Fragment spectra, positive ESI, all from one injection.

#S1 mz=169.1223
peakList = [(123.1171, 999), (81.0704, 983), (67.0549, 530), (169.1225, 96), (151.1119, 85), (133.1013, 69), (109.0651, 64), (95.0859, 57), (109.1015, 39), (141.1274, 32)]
Composition C10H17O2+; not identified further. Elutes at 523 s.
Fragment ions: 169.1225 = precursor; 151.1119 = C10H15O+; 133.1013 = C10H13+; 123.1171 = C9H15+; 109.0651 = C7H9O+; 95.0859 = C7H11+; 81.0704 = C6H9+; 67.0549 = C5H7+

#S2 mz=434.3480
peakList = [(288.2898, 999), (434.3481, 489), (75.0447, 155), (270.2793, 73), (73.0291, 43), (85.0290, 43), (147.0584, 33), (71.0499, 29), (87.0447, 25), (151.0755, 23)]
Composition C23H48NO6+; not identified further. Elutes at 524 s.
Fragment ions: 434.3481 = precursor; 288.2898 = C17H38NO2+; 270.2793 = C17H36NO+; 85.0290 = C4H5O2+; 75.0447 = C3H7O2+; 73.0291 = C3H5O2+

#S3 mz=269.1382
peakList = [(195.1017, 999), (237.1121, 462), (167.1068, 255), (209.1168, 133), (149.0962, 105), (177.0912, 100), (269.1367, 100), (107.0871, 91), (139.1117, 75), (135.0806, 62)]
Likely formula C14H20O5 ([M+H]+, ion C14H21O5+). Elutes at 525 s.
Fragment ions: 269.1367 = precursor; 237.1121 = C13H17O4+; 195.1017 = C11H15O3+; 177.0912 = C11H13O2+; 167.1068 = C10H15O2+; 149.0962 = C10H13O+; 139.1117 = C9H15O+; 135.0806 = C9H11O+

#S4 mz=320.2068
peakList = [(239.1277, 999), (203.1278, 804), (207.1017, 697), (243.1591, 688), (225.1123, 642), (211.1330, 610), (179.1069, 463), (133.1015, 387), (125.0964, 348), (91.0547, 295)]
Likely formula C15H26O6 ([M+NH4]+, ion C15H30NO6+). Elutes at 526 s.
Fragment ions: 243.1591 = C13H23O4+; 239.1277 = C13H19O4+; 225.1123 = C12H17O4+; 211.1330 = C12H19O3+; 207.1017 = C12H15O3+; 203.1278 = C10H19O4+; 133.1015 = C10H13+; 125.0964 = C8H13O+; 91.0547 = C7H7+

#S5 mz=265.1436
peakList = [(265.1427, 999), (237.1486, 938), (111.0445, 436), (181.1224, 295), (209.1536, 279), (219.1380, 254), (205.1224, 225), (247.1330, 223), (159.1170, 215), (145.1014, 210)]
Composition C15H21O4+; not identified further. Elutes at 527 s.
Fragment ions: 265.1427 = precursor; 247.1330 = C15H19O3+; 237.1486 = C14H21O3+; 219.1380 = C14H19O2+; 209.1536 = C13H21O2+; 205.1224 = C13H17O2+; 181.1224 = C11H17O2+; 159.1170 = C12H15+; 145.1014 = C11H13+; 111.0445 = C6H7O2+

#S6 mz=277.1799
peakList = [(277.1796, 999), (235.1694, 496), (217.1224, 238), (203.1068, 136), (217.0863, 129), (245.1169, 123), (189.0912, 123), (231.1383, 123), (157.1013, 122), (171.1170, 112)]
Composition C17H25O3+; not identified further. Elutes at 527 s.
Fragment ions: 277.1796 = precursor; 235.1694 = C15H23O2+; 231.1383 = C15H19O2+; 217.1224 = C14H17O2+; 203.1068 = C13H15O2+; 189.0912 = C12H13O2+; 171.1170 = C13H15+; 157.1013 = C12H13+

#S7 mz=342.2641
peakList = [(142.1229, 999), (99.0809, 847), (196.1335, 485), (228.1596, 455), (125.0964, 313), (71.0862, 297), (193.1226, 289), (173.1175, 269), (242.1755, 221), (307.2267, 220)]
Tentative composition C19H36NO4+. Elutes at 528 s.
Fragment ions: 242.1755 = C13H24NO3+; 228.1596 = C12H22NO3+; 196.1335 = C11H18NO2+; 173.1175 = C9H17O3+; 142.1229 = C8H16NO+; 125.0964 = C8H13O+; 99.0809 = C6H11O+; 71.0862 = C5H11+

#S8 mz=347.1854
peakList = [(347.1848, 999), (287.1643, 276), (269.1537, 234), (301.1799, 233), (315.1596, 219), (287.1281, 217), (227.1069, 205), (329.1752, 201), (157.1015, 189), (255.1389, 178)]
Composition C20H27O5+; not identified further. Elutes at 529 s.
Fragment ions: 347.1848 = precursor; 329.1752 = C20H25O4+; 315.1596 = C19H23O4+; 301.1799 = C19H25O3+; 287.1643 = C18H23O3+; 287.1281 = C17H19O4+; 269.1537 = C18H21O2+; 255.1389 = C17H19O2+; 227.1069 = C15H15O2+; 157.1015 = C12H13+

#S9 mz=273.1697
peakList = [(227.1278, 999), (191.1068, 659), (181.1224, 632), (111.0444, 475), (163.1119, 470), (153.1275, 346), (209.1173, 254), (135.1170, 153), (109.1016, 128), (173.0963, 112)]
Likely formula C14H24O5 ([M+H]+, ion C14H25O5+). Elutes at 531 s.
Fragment ions: 227.1278 = C12H19O4+; 209.1173 = C12H17O3+; 191.1068 = C12H15O2+; 181.1224 = C11H17O2+; 173.0963 = C12H13O+; 163.1119 = C11H15O+; 153.1275 = C10H17O+; 135.1170 = C10H15+; 111.0444 = C6H7O2+; 109.1016 = C8H13+

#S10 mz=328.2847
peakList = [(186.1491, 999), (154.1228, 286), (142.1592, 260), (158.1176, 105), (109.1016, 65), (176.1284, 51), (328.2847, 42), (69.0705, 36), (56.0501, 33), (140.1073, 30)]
Tentative composition C19H38NO3+. Elutes at 531 s.
Fragment ions: 328.2847 = precursor; 186.1491 = C10H20NO2+; 176.1284 = C8H18NO3+; 158.1176 = C8H16NO2+; 154.1228 = C9H16NO+; 142.1592 = C9H20N+; 109.1016 = C8H13+

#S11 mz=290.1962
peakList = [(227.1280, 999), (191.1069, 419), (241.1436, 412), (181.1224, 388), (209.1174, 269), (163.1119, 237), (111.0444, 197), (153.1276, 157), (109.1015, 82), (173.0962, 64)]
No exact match. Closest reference: 4-Oxododecanedioic acid, O=C(O)CCCCCCCC(=O)CCC(=O)O ([M+NH4]+ 262.1649), shifted by +28.0313 (+C2H4). 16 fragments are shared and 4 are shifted. Formula C14H24O5, [M+NH4]+. The scaffold is a hypothesis. Elutes at 531 s.
Fragment ions: 227.1280 = C12H19O4+; 209.1174 = C12H17O3+; 191.1069 = C12H15O2+; 181.1224 = C11H17O2+; 173.0962 = C12H13O+; 163.1119 = C11H15O+; 153.1276 = C10H17O+; 111.0444 = C6H7O2+; 109.1015 = C8H13+

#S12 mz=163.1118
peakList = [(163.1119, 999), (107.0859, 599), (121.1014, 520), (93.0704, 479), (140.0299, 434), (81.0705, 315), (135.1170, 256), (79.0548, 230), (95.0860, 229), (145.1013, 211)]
Composition C11H15O+; not identified further. Elutes at 532 s.
Fragment ions: 163.1119 = precursor; 145.1013 = C11H13+; 135.1170 = C10H15+; 121.1014 = C9H13+; 107.0859 = C8H11+; 95.0860 = C7H11+; 93.0704 = C7H9+; 81.0705 = C6H9+; 79.0548 = C6H7+

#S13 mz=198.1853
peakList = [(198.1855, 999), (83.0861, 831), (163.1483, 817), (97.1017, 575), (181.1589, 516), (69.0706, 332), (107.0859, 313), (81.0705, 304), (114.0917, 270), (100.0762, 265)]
Composition C12H24NO+; not identified further. Elutes at 533 s.
Fragment ions: 198.1855 = precursor; 181.1589 = C12H21O+; 163.1483 = C12H19+; 114.0917 = C6H12NO+; 107.0859 = C8H11+; 100.0762 = C5H10NO+; 97.1017 = C7H13+; 83.0861 = C6H11+; 81.0705 = C6H9+; 69.0706 = C5H9+

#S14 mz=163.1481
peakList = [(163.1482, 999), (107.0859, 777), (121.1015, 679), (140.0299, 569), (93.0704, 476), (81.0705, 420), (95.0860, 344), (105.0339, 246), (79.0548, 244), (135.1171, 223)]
Composition C12H19+; not identified further. Possibly formed in the source. Elutes at 533 s.
Fragment ions: 163.1482 = precursor; 135.1171 = C10H15+; 121.1015 = C9H13+; 107.0859 = C8H11+; 95.0860 = C7H11+; 93.0704 = C7H9+; 81.0705 = C6H9+; 79.0548 = C6H7+

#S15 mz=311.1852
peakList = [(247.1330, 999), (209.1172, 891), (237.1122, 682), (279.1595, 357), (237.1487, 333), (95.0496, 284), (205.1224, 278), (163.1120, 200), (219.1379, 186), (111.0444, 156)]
Composition C17H27O5+; not identified further. Elutes at 536 s.
Fragment ions: 279.1595 = C16H23O4+; 247.1330 = C15H19O3+; 237.1487 = C14H21O3+; 237.1122 = C13H17O4+; 219.1379 = C14H19O2+; 209.1172 = C12H17O3+; 205.1224 = C13H17O2+; 163.1120 = C11H15O+; 111.0444 = C6H7O2+; 95.0496 = C6H7O+

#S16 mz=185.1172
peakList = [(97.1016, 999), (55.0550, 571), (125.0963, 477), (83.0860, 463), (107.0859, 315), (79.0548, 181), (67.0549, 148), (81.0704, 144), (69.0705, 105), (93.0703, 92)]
Composition C10H17O3+; not identified further. Elutes at 537 s.
Fragment ions: 125.0963 = C8H13O+; 107.0859 = C8H11+; 97.1016 = C7H13+; 93.0703 = C7H9+; 83.0860 = C6H11+; 81.0704 = C6H9+; 79.0548 = C6H7+; 69.0705 = C5H9+; 67.0549 = C5H7+; 55.0550 = C4H7+

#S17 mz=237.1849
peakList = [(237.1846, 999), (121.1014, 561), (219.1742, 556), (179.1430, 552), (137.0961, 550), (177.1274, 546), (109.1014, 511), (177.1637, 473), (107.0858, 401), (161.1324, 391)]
Composition C15H25O2+; not identified further. Class: Prenol lipids. Elutes at 539 s.
Fragment ions: 237.1846 = precursor; 219.1742 = C15H23O+; 179.1430 = C12H19O+; 177.1637 = C13H21+; 177.1274 = C12H17O+; 161.1324 = C12H17+; 137.0961 = C9H13O+; 121.1014 = C9H13+; 109.1014 = C8H13+; 107.0858 = C8H11+

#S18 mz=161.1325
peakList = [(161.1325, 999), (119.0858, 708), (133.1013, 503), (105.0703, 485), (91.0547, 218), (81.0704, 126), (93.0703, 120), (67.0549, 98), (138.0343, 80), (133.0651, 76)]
Composition C12H17+; not identified further. Elutes at 539 s.
Fragment ions: 161.1325 = precursor; 133.1013 = C10H13+; 119.0858 = C9H11+; 105.0703 = C8H9+; 93.0703 = C7H9+; 91.0547 = C7H7+; 81.0704 = C6H9+; 67.0549 = C5H7+

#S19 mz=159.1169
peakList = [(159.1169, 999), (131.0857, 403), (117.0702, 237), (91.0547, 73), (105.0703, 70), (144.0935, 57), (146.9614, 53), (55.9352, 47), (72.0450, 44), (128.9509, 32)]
Composition C12H15+; not identified further. Elutes at 542 s.
Fragment ions: 159.1169 = precursor; 144.0935 = C11H12+•; 131.0857 = C10H11+; 117.0702 = C9H9+; 105.0703 = C8H9+; 91.0547 = C7H7+

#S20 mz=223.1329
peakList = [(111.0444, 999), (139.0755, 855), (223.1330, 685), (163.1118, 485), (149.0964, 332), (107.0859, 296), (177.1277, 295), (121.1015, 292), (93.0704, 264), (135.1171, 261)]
Composition C13H19O3+; not identified further. Elutes at 542 s.
Fragment ions: 223.1330 = precursor; 177.1277 = C12H17O+; 163.1118 = C11H15O+; 149.0964 = C10H13O+; 139.0755 = C8H11O2+; 135.1171 = C10H15+; 121.1015 = C9H13+; 111.0444 = C6H7O2+; 107.0859 = C8H11+; 93.0704 = C7H9+

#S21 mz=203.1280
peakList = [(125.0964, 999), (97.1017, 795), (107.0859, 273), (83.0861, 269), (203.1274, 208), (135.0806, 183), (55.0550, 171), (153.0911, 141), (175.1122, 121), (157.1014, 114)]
Composition C10H19O4+; not identified further. Possibly formed in the source. Elutes at 543 s.
Fragment ions: 203.1274 = precursor; 153.0911 = C9H13O2+; 135.0806 = C9H11O+; 125.0964 = C8H13O+; 107.0859 = C8H11+; 97.1017 = C7H13+; 83.0861 = C6H11+; 55.0550 = C4H7+

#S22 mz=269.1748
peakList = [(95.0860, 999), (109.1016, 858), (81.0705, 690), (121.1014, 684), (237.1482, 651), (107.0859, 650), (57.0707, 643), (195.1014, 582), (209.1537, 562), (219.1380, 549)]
Likely formula C15H24O4 ([M+H]+, ion C15H25O4+). Elutes at 545 s.
Ranked candidates for C15H24O4 [M+H]+: CCCCCCCCC1OC(=O)C(C)=C1C(=O)OC (in silico), p=13%; methyl 2-[(3R,5R)-5-heptyl-2-oxooxolan-3-yl]prop-2-enoate, C=C(C(=O)OC)C1CC(CCCCCCC)OC1=O, p=12%; COC(=O)C1CC(C(C)C)(C(C)C)C2CC1C(=O)O2, p=11%; CCCCCCCC1OC(=O)C=C(C)C1C(=O)OC, p=4%; none of these, p=60%
Fragment ions: 219.1380 = C14H19O2+; 209.1537 = C13H21O2+; 195.1014 = C11H15O3+; 121.1014 = C9H13+; 109.1016 = C8H13+; 107.0859 = C8H11+; 95.0860 = C7H11+; 81.0705 = C6H9+; 57.0707 = C4H9+

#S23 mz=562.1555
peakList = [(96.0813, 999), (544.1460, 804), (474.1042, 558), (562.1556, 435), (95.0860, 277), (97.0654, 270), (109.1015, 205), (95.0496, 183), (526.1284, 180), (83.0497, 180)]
The ion is best explained as C26H28NO13+. Elutes at 545 s.
Fragment ions: 562.1556 = precursor; 544.1460 = C26H26NO12+; 474.1042 = C22H20NO11+; 109.1015 = C8H13+; 97.0654 = C6H9O+; 96.0813 = C6H10N+; 95.0860 = C7H11+; 95.0496 = C6H7O+; 83.0497 = C5H7O+

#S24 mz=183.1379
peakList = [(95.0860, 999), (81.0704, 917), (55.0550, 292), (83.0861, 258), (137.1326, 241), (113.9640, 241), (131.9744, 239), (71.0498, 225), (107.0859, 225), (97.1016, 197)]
Likely formula C11H18O2 ([M+H]+, ion C11H19O2+). Elutes at 547 s.
Fragment ions: 137.1326 = C10H17+; 107.0859 = C8H11+; 97.1016 = C7H13+; 95.0860 = C7H11+; 83.0861 = C6H11+; 81.0704 = C6H9+; 71.0498 = C4H7O+; 55.0550 = C4H7+

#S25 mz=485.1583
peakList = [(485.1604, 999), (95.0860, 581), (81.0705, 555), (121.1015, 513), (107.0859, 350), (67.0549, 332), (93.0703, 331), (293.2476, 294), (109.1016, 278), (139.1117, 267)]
Formula only (level 4): C24H30O8, [M+K]+. Elutes at 548 s.
Fragment ions: 485.1604 = precursor; 139.1117 = C9H15O+; 121.1015 = C9H13+; 109.1016 = C8H13+; 107.0859 = C8H11+; 95.0860 = C7H11+; 93.0703 = C7H9+; 81.0705 = C6H9+; 67.0549 = C5H7+

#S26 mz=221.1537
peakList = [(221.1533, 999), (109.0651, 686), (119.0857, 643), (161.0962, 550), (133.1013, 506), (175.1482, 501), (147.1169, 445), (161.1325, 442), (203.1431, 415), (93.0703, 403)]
Composition C14H21O2+; not identified further. Elutes at 550 s.
Fragment ions: 221.1533 = precursor; 203.1431 = C14H19O+; 175.1482 = C13H19+; 161.1325 = C12H17+; 161.0962 = C11H13O+; 147.1169 = C11H15+; 133.1013 = C10H13+; 119.0857 = C9H11+; 109.0651 = C7H9O+; 93.0703 = C7H9+

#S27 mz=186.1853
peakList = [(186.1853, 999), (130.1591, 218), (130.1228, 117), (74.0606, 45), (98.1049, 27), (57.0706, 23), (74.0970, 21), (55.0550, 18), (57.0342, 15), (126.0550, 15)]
Likely formula C11H23NO ([M+H]+, ion C11H24NO+). Class: Carboxylic acids and derivatives. Elutes at 550 s.
Ranked candidates for C11H23NO [M+H]+: N,N-dibutylpropanamide, CCCCN(CCCC)C(=O)CC, p=30%; none of these, p=70%
Fragment ions: 186.1853 = precursor; 130.1591 = C8H20N+; 130.1228 = C7H16NO+; 74.0970 = C4H12N+; 74.0606 = C3H8NO+; 57.0706 = C4H9+; 57.0342 = C3H5O+; 55.0550 = C4H7+

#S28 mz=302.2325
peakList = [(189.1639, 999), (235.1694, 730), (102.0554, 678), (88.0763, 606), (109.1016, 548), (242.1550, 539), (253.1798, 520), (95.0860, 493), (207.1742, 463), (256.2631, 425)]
Composition C16H32NO4+; not identified further. Elutes at 551 s.
Fragment ions: 253.1798 = C15H25O3+; 235.1694 = C15H23O2+; 207.1742 = C14H23O+; 189.1639 = C14H21+; 109.1016 = C8H13+; 102.0554 = C4H8NO2+; 95.0860 = C7H11+; 88.0763 = C4H10NO+

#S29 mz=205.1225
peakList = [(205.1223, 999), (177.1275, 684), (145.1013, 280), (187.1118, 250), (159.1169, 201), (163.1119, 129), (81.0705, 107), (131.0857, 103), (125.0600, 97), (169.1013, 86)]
Composition C13H17O2+; not identified further. Elutes at 552 s.
Fragment ions: 205.1223 = precursor; 187.1118 = C13H15O+; 177.1275 = C12H17O+; 169.1013 = C13H13+; 163.1119 = C11H15O+; 159.1169 = C12H15+; 145.1013 = C11H13+; 131.0857 = C10H11+; 125.0600 = C7H9O2+; 81.0705 = C6H9+

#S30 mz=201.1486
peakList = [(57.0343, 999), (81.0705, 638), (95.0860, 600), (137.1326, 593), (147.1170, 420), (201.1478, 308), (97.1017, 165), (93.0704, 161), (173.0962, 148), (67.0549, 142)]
Likely formula C11H20O3 ([M+H]+, ion C11H21O3+). Elutes at 554 s.
Ranked candidates for C11H20O3 [M+H]+: 8-propionyl caprylic acid, CCC(=O)CCCCCCCC(=O)O, p=18%; none of these, p=82%
Fragment ions: 201.1478 = precursor; 147.1170 = C11H15+; 137.1326 = C10H17+; 97.1017 = C7H13+; 95.0860 = C7H11+; 93.0704 = C7H9+; 81.0705 = C6H9+; 67.0549 = C5H7+; 57.0343 = C3H5O+

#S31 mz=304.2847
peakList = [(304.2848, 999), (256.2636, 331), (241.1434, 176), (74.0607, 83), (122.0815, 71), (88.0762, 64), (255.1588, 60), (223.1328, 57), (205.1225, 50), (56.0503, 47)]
Composition C17H38NO3+; not identified further. Elutes at 554 s.
Ranked candidates for C17H37NO3 [M+H]+: N,N-bis(2-hydroxyethyl)tridecan-1-amine oxide, CCCCCCCCCCCCC[N+]([O-])(CCO)CCO, p=39%; none of these, p=61%
Fragment ions: 304.2848 = precursor; 256.2636 = C16H34NO+; 122.0815 = C4H12NO3+; 88.0762 = C4H10NO+; 74.0607 = C3H8NO+; 56.0503 = C3H6N+

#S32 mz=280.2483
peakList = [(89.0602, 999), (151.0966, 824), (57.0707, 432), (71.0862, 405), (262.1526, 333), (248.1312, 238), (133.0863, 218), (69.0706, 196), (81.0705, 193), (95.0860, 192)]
Composition C14H34NO4+; not identified further. This ion alone may not settle the call. Elutes at 555 s.
Fragment ions: 151.0966 = C6H15O4+; 95.0860 = C7H11+; 81.0705 = C6H9+; 71.0862 = C5H11+; 69.0706 = C5H9+; 57.0707 = C4H9+

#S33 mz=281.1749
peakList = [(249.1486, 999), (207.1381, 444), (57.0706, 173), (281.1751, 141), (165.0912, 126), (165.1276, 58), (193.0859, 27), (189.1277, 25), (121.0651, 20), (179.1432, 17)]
Composition C16H25O4+; not identified further. Elutes at 555 s.
Fragment ions: 281.1751 = precursor; 249.1486 = C15H21O3+; 207.1381 = C13H19O2+; 165.1276 = C11H17O+; 165.0912 = C10H13O2+; 57.0706 = C4H9+

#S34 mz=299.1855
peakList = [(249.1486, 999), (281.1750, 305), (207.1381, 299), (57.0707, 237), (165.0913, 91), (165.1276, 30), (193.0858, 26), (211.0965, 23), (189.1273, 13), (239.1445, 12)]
Likely formula C16H26O5 ([M+H]+, ion C16H27O5+). Elutes at 555 s.
Fragment ions: 281.1750 = C16H25O4+; 249.1486 = C15H21O3+; 207.1381 = C13H19O2+; 165.0913 = C10H13O2+; 57.0707 = C4H9+

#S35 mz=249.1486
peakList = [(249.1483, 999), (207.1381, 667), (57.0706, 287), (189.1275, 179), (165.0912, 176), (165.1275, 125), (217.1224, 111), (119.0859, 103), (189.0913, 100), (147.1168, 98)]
Composition C15H21O3+; not identified further. Elutes at 556 s.
Fragment ions: 249.1483 = precursor; 217.1224 = C14H17O2+; 207.1381 = C13H19O2+; 189.1275 = C13H17O+; 189.0913 = C12H13O2+; 165.1275 = C11H17O+; 165.0912 = C10H13O2+; 147.1168 = C11H15+; 119.0859 = C9H11+; 57.0706 = C4H9+

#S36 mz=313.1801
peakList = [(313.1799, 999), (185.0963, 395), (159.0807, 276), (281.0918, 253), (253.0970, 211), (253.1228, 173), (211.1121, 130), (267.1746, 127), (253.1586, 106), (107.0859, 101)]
Composition C20H25O3+; not identified further. Elutes at 557 s.
Fragment ions: 313.1799 = precursor; 267.1746 = C19H23O+; 253.1586 = C18H21O+; 253.1228 = C17H17O2+; 211.1121 = C15H15O+; 185.0963 = C13H13O+; 159.0807 = C11H11O+; 107.0859 = C8H11+

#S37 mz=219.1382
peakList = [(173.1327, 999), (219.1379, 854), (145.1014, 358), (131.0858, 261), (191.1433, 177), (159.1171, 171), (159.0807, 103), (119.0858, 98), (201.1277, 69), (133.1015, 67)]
Composition C14H19O2+; not identified further. Elutes at 559 s.
Fragment ions: 219.1379 = precursor; 201.1277 = C14H17O+; 191.1433 = C13H19O+; 173.1327 = C13H17+; 159.1171 = C12H15+; 159.0807 = C11H11O+; 145.1014 = C11H13+; 133.1015 = C10H13+; 131.0858 = C10H11+; 119.0858 = C9H11+

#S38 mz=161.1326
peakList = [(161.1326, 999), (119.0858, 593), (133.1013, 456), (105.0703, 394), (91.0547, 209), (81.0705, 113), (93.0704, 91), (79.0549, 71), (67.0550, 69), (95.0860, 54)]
Composition C12H17+; not identified further. Elutes at 559 s.
Fragment ions: 161.1326 = precursor; 133.1013 = C10H13+; 119.0858 = C9H11+; 105.0703 = C8H9+; 95.0860 = C7H11+; 93.0704 = C7H9+; 91.0547 = C7H7+; 81.0705 = C6H9+; 79.0549 = C6H7+; 67.0550 = C5H7+

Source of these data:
Source given for the study: dissolved organic matter
Acquired on: Q Exactive Plus
Preparation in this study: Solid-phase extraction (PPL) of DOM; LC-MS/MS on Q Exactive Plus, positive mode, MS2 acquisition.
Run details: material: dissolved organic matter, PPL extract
Project: NIOZ data for DOM interlaboratory study
Keywords: NIOZ DOM interlaboratory study data
